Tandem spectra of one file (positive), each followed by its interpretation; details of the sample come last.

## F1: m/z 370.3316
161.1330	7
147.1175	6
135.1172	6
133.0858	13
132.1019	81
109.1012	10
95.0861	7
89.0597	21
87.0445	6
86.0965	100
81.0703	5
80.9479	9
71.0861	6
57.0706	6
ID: Leu-C16:0, C22H43NO3, [M+H]+, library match (level 2). SMILES CCCCCCCCCCCCCCCC(=O)NC(CC(C)C)C(=O)O Chain isomers are possible. RT 5.6 min.
Peaks: 147.1175: C11H15+; 135.1172: C10H15+; 132.1019: C6H14NO2+; 109.1012: C8H13+; 95.0861: C7H11+; 86.0965: C5H12N+; 81.0703: C6H9+; 71.0861: C5H11+; 57.0706: C4H9+

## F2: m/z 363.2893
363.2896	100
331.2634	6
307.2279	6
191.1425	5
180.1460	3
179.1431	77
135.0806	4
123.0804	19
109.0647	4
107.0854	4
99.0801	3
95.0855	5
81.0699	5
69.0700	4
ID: Ion formula C23H39O3+; adduct and structure open. Likely class: Fatty Acyls. RT 6.2 min.
Peaks: 363.2896: C23H39O3+ precursor; 331.2634: C22H35O2+ (CH4O lost); 307.2279: C19H31O3+ (C4H8 lost); 191.1425: C13H19O+ (C10H20O2 lost); 179.1431: C12H19O+ (C11H20O2 lost); 135.0806: C9H11O+; 123.0804: C8H11O+; 109.0647: C7H9O+; 107.0854: C8H11+; 99.0801: C6H11O+; 95.0855: C7H11+; 81.0699: C6H9+; 69.0700: C5H9+

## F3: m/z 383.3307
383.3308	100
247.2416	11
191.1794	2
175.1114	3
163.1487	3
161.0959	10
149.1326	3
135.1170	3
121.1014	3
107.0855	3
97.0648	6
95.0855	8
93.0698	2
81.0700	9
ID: Likely formula C27H42O ([M+H]+, ion C27H43O+). Likely class: Steroids and steroid derivatives. RT 6.7 min.
Structure candidates for C27H42O [M+H]+, most likely first: 3,5-cholestadien-7-one, CC(C)CCCC(C)C1CCC2C3C(=O)C=C4C=CCCC4(C)C3CCC12C 20%; CC(C)CCCC(C)C1CCC2C3=CC=C4CC(=O)CCC4(C)C3CCC21C 18%; not listed 62%
Peaks: 383.3308: C27H43O+ precursor; 247.2416: C18H31+ (C9H12O lost); 191.1794: C14H23+ (C13H20O lost); 175.1114: C12H15O+; 163.1487: C12H19+; 161.0959: C11H13O+; 149.1326: C11H17+; 135.1170: C10H15+; 121.1014: C9H13+; 107.0855: C8H11+; 97.0648: C6H9O+; 95.0855: C7H11+; 93.0698: C7H9+; 81.0700: C6H9+

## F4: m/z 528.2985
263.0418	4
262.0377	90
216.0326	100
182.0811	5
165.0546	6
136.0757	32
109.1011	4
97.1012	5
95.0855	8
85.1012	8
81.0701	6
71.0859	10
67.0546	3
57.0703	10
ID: Level 3: related to the [M+H]+ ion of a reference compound, CCCCCCCCCCCCCCCCCC(=O)NC(Cc1ccc(O)cc1)C(=O)O, with +O3S (+79.9568 Da). (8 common, 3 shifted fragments) That gives C27H45NO7S ([M+H]+). The formula is firmer than the structure. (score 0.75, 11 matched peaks). RT 5.6 min.
Peaks: 262.0377: C9H12NO6S+; 216.0326: C8H10NO4S+; 182.0811: C9H12NO3+; 165.0546: C9H9O3+; 136.0757: C8H10NO+; 109.1011: C8H13+; 97.1012: C7H13+; 95.0855: C7H11+; 85.1012: C6H13+; 81.0701: C6H9+; 71.0859: C5H11+

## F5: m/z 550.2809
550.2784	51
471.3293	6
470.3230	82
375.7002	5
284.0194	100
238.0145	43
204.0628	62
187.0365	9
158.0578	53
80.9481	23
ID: Likely formula C27H45NO7S ([M+Na]+, ion C27H45NNaO7S+). RT 5.6 min.
Structure candidates for C27H45NO7S [M+Na]+, most likely first: CCCCCCCCCCCCCCCCCC(=O)NC(Cc1ccc(OS(=O)(=O)O)cc1)C(=O)O (in silico) 20%; not listed 80%
Peaks: 550.2784: C27H45NNaO7S+ precursor; 470.3230: C27H45NNaO4+ (SO3 lost); 204.0628: C9H11NNaO3+; 187.0365: C9H8NaO3+; 158.0578: C8H9NNaO+

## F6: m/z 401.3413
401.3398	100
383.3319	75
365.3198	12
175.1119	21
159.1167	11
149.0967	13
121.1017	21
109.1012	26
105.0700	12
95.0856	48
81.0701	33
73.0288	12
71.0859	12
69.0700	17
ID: Ion formula C27H45O2+; adduct and structure open. Likely class: Steroids and steroid derivatives. RT 6.0 min.
Peaks: 401.3398: C27H45O2+ precursor; 383.3319: C27H43O+ (H2O lost); 365.3198: C27H41+ (2 H2O lost); 175.1119: C12H15O+; 159.1167: C12H15+; 149.0967: C10H13O+; 121.1017: C9H13+; 109.1012: C8H13+; 105.0700: C8H9+; 95.0856: C7H11+; 81.0701: C6H9+; 73.0288: C3H5O2+; 71.0859: C5H11+; 69.0700: C5H9+

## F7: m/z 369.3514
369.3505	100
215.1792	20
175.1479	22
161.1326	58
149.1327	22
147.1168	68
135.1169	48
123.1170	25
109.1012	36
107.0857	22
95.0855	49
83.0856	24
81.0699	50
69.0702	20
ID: Ion formula C27H45+; adduct and structure open. RT 5.9 min.
Peaks: 369.3505: C27H45+ precursor; 215.1792: C16H23+ (C11H22 lost); 175.1479: C13H19+ (C14H26 lost); 161.1326: C12H17+; 149.1327: C11H17+; 147.1168: C11H15+; 135.1169: C10H15+; 123.1170: C9H15+; 109.1012: C8H13+; 107.0857: C8H11+; 95.0855: C7H11+; 83.0856: C6H11+; 81.0699: C6H9+; 69.0702: C5H9+

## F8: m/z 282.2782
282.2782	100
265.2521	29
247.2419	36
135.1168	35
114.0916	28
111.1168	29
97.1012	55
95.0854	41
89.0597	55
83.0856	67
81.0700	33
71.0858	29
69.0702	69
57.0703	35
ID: Ion formula C18H36NO+; adduct and structure open. RT 5.3 min.
Peaks: 282.2782: C18H36NO+ precursor; 265.2521: C18H33O+ (NH3 lost); 247.2419: C18H31+ (H2O + NH3 lost); 135.1168: C10H15+ (C8H21NO lost); 114.0916: C6H12NO+ (C12H24 lost); 111.1168: C8H15+ (C10H21NO lost); 97.1012: C7H13+ (C11H23NO lost); 95.0854: C7H11+ (C11H25NO lost); 83.0856: C6H11+ (C12H25NO lost); 81.0700: C6H9+; 71.0858: C5H11+; 69.0702: C5H9+; 57.0703: C4H9+

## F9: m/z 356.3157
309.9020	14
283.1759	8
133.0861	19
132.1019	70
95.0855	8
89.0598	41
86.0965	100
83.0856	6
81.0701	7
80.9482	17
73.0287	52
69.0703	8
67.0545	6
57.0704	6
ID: Likely formula C21H41NO3 ([M+H]+, ion C21H42NO3+). Likely class: Carboxylic acids and derivatives. RT 5.3 min.
Structure candidates for C21H41NO3 [M+H]+, most likely first: 3-methyl-2-(pentadecanoylamino)pentanoic acid, CCCCCCCCCCCCCCC(=O)NC(C(=O)O)C(C)CC 6%; 4-methyl-2-(pentadecanoylamino)pentanoic acid, CCCCCCCCCCCCCCC(=O)NC(CC(C)C)C(=O)O (in silico) 4%; not listed 90%
Peaks: 132.1019: C6H14NO2+; 95.0855: C7H11+; 86.0965: C5H12N+; 83.0856: C6H11+; 81.0701: C6H9+; 73.0287: C3H5O2+; 69.0703: C5H9+; 67.0545: C5H7+; 57.0704: C4H9+

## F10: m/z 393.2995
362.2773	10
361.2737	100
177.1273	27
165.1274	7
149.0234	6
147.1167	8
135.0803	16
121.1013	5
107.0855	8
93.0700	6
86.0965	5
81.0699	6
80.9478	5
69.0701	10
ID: Ion formula C24H41O4+; adduct and structure open. RT 5.4 min.
Peaks: 361.2737: C23H37O3+ (CH4O lost); 177.1273: C12H17O+; 165.1274: C11H17O+; 149.0234: C8H5O3+; 147.1167: C11H15+; 135.0803: C9H11O+; 121.1013: C9H13+; 107.0855: C8H11+; 93.0700: C7H9+; 81.0699: C6H9+; 69.0701: C5H9+

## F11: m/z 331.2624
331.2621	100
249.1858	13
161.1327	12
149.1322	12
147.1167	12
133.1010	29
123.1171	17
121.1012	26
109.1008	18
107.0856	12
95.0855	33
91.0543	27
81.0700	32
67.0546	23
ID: Ion formula C22H35O2+; adduct and structure open. RT 5.4 min.
Peaks: 331.2621: C22H35O2+ precursor; 249.1858: C16H25O2+ (C6H10 lost); 161.1327: C12H17+ (C10H18O2 lost); 149.1322: C11H17+ (C11H18O2 lost); 147.1167: C11H15+ (C11H20O2 lost); 133.1010: C10H13+ (C12H22O2 lost); 123.1171: C9H15+; 121.1012: C9H13+; 109.1008: C8H13+; 107.0856: C8H11+; 95.0855: C7H11+; 91.0543: C7H7+; 81.0700: C6H9+; 67.0546: C5H7+

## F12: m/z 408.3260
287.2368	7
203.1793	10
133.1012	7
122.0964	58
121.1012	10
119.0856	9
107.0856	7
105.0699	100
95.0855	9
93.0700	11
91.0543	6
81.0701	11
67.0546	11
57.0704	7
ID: Likely formula C28H41NO ([M+H]+, ion C28H42NO+). RT 5.7 min.
Peaks: 287.2368: C20H31O+ (C8H11N lost); 203.1793: C15H23+; 133.1012: C10H13+; 122.0964: C8H12N+; 121.1012: C9H13+; 119.0856: C9H11+; 107.0856: C8H11+; 105.0699: C8H9+; 95.0855: C7H11+; 93.0700: C7H9+; 91.0543: C7H7+; 81.0701: C6H9+; 67.0546: C5H7+; 57.0704: C4H9+

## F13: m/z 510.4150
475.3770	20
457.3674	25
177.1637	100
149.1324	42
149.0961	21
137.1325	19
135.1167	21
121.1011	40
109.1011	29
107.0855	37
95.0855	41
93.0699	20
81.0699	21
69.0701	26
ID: Ion formula C30H56NO5+; adduct and structure open. RT 5.5 min.
Peaks: 475.3770: C30H51O4+ (H2O + NH3 lost); 457.3674: C30H49O3+ (2 H2O + NH3 lost); 177.1637: C13H21+; 149.1324: C11H17+; 149.0961: C10H13O+; 137.1325: C10H17+; 135.1167: C10H15+; 121.1011: C9H13+; 109.1011: C8H13+; 107.0855: C8H11+; 95.0855: C7H11+; 93.0699: C7H9+; 81.0699: C6H9+; 69.0701: C5H9+

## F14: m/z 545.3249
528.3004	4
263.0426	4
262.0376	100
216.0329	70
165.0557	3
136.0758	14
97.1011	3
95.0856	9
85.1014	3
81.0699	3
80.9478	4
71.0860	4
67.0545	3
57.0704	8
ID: Likely formula C27H45NO7S ([M+NH4]+, ion C27H49N2O7S+). Likely class: Carboxylic acids and derivatives. RT 5.6 min.
Structure candidates for C27H45NO7S [M+NH4]+, most likely first: CCCCCCCCCCCCCCCCCC(=O)NC(Cc1ccc(OS(=O)(=O)O)cc1)C(=O)O (in silico) 21%; not listed 79%
Peaks: 528.3004: C27H46NO7S+ (NH3 lost); 262.0376: C9H12NO6S+; 216.0329: C8H10NO4S+; 136.0758: C8H10NO+; 95.0856: C7H11+; 57.0704: C4H9+

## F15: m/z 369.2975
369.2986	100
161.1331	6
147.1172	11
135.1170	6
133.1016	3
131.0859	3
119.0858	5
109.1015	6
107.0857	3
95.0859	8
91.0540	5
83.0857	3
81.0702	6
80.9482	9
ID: Ion formula C22H41O4+; adduct and structure open. RT 5.3 min.
Peaks: 369.2986: C22H41O4+ precursor; 161.1331: C12H17+; 147.1172: C11H15+; 135.1170: C10H15+; 133.1016: C10H13+; 131.0859: C10H11+; 119.0858: C9H11+; 109.1015: C8H13+; 107.0857: C8H11+; 95.0859: C7H11+; 91.0540: C7H7+; 83.0857: C6H11+; 81.0702: C6H9+

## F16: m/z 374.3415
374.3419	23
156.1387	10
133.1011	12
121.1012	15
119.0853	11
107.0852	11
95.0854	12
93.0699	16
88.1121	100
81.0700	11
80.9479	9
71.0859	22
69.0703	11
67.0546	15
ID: Likely formula C25H43NO ([M+H]+, ion C25H44NO+). RT 5.8 min.
Structure candidates for C25H43NO [M+H]+, most likely first: CCCCC=CCC=CCC=CCC=CCCCCC(=O)NCCCCC (in silico) 17%; not listed 83%
Peaks: 374.3419: C25H44NO+ precursor; 156.1387: C9H18NO+; 133.1011: C10H13+; 121.1012: C9H13+; 119.0853: C9H11+; 107.0852: C8H11+; 95.0854: C7H11+; 93.0699: C7H9+; 88.1121: C5H14N+; 81.0700: C6H9+; 71.0859: C5H11+; 69.0703: C5H9+; 67.0546: C5H7+

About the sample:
Source given for the study: environmental samples
Instrument: Q Exactive
Study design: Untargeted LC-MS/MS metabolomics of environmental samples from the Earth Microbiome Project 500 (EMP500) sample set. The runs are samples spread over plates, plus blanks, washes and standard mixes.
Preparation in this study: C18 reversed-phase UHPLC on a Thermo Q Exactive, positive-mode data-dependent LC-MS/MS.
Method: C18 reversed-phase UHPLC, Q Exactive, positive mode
Data set: EMP 500 Metabolomics
